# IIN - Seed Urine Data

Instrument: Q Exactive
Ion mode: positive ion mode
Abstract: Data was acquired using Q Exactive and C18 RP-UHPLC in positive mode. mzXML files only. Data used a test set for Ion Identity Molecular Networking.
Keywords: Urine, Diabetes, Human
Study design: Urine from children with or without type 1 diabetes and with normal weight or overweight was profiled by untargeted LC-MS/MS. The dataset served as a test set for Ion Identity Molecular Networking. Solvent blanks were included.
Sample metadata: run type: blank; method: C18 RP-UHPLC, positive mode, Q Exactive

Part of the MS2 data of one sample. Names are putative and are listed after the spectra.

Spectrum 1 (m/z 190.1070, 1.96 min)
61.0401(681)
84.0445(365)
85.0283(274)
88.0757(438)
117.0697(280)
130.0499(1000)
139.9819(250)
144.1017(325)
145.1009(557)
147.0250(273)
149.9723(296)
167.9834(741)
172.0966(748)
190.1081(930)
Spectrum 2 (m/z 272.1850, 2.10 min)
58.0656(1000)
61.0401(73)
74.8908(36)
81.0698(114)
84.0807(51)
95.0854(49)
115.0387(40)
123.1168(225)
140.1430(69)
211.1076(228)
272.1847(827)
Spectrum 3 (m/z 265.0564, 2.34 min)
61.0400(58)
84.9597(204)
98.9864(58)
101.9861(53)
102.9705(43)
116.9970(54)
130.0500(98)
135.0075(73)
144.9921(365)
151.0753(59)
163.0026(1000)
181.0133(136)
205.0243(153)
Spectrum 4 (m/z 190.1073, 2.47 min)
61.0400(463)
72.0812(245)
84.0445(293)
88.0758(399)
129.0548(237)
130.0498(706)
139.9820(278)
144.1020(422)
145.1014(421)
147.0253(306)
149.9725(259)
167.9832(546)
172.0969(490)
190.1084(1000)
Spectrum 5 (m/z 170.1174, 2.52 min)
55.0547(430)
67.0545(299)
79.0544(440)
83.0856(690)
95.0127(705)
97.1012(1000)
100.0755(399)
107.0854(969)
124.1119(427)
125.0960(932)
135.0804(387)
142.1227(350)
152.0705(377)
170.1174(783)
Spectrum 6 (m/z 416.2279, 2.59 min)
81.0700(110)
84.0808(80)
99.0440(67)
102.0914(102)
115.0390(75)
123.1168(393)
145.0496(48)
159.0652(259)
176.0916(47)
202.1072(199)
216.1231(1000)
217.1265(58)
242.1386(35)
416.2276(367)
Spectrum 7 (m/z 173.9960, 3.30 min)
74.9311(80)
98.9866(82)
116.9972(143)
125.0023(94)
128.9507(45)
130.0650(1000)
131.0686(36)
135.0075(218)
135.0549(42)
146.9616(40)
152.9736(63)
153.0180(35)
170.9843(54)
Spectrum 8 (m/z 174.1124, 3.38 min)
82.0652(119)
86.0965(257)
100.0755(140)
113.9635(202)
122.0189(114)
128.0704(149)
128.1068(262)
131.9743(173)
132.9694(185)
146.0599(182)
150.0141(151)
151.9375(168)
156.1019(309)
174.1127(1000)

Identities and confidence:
1 (190.1070): Ion formula C8H16NO4+; adduct and structure open. (p = 0.93).
Fragment ions: 84.0445 = C4H6NO+; 85.0283 = C4H5O2+; 88.0757 = C4H10NO+; 130.0499 = C5H8NO3+ (C3H8O lost); 144.1017 = C7H14NO2+ (CH2O2 lost); 172.0966 = C8H14NO3+ (H2O lost); 190.1081 = precursor
2 (272.1850): Ion C14H26NO4+, likely [M+H]+ of C14H25NO4; structure open. Likely class: Fatty Acyls. (p = 0.96).
Fragment ions: 58.0656 = C3H8N+; 81.0698 = C6H9+; 84.0807 = C5H10N+; 95.0854 = C7H11+; 115.0387 = C5H7O3+; 123.1168 = C9H15+; 140.1430 = C9H18N+; 272.1847 = precursor
Ranked candidates for C14H25NO4 [M+H]+: COC(=O)CCC(=O)OC1CC(C)(C)NC(C)(C)C1 25%; CC1(C)CC(OC(=O)CCCC(=O)O)CC(C)(C)N1 23%; CC(CC(=O)OC1CC(C)(C)NC(C)(C)C1)C(=O)O 4%; something else 48%
3 (265.0564): Unassigned.
4 (190.1073): Ion formula C8H16NO4+; adduct and structure open. (p = 0.93).
Fragment ions: 72.0812 = C4H10N+; 84.0445 = C4H6NO+; 88.0758 = C4H10NO+; 129.0548 = C6H9O3+ (C2H7NO lost); 130.0498 = C5H8NO3+ (C3H8O lost); 144.1020 = C7H14NO2+ (CH2O2 lost); 172.0969 = C8H14NO3+ (H2O lost); 190.1084 = precursor
5 (170.1174): Ion formula C9H16NO2+; adduct and structure open. (p = 0.96).
Fragment ions: 55.0547 = C4H7+; 67.0545 = C5H7+; 79.0544 = C6H7+ (C3H9NO2 lost); 83.0856 = C6H11+ (C3H5NO2 lost); 97.1012 = C7H13+ (C2H3NO2 lost); 100.0755 = C5H10NO+ (C4H6O lost); 107.0854 = C8H11+ (CH5NO2 lost); 124.1119 = C8H14N+ (CH2O2 lost); 125.0960 = C8H13O+ (CH3NO lost); 135.0804 = C9H11O+ (H2O + NH3 lost); 142.1227 = C8H16NO+ (CO lost); 170.1174 = precursor
6 (416.2279): Ion C20H34NO8+, likely [M+H]+ of C20H33NO8; structure open. (p = 0.95).
Fragment ions: 81.0700 = C6H9+; 84.0808 = C5H10N+; 99.0440 = C5H7O2+; 102.0914 = C5H12NO+; 115.0390 = C5H7O3+; 123.1168 = C9H15+; 145.0496 = C6H9O4+; 159.0652 = C7H11O4+; 176.0916 = C7H14NO4+; 202.1072 = C9H16NO4+; 216.1231 = C10H18NO4+; 416.2276 = precursor
7 (173.9960): Unassigned.
8 (174.1124): Ion C8H16NO3+, likely [M+H]+ of C8H15NO3; structure open. (p = 0.95).
Fragment ions: 82.0652 = C5H8N+ (C3H8O3 lost); 86.0965 = C5H12N+ (C3H4O3 lost); 100.0755 = C5H10NO+ (C3H6O2 lost); 128.0704 = C6H10NO2+ (C2H6O lost); 128.1068 = C7H14NO+ (CH2O2 lost); 156.1019 = C8H14NO2+ (H2O lost); 174.1127 = precursor
Ranked candidates for C8H15NO3 [M+H]+: N-acetyl-l-leucine, CC(=O)NC(CC(C)C)C(=O)O 12%; N-Acetyl-allo-isoleucine, CCC(C)C(NC(C)=O)C(=O)O 4%; N-acetyl-d-norleucine, CCCCC(NC(C)=O)C(=O)O 4%; something else 80%
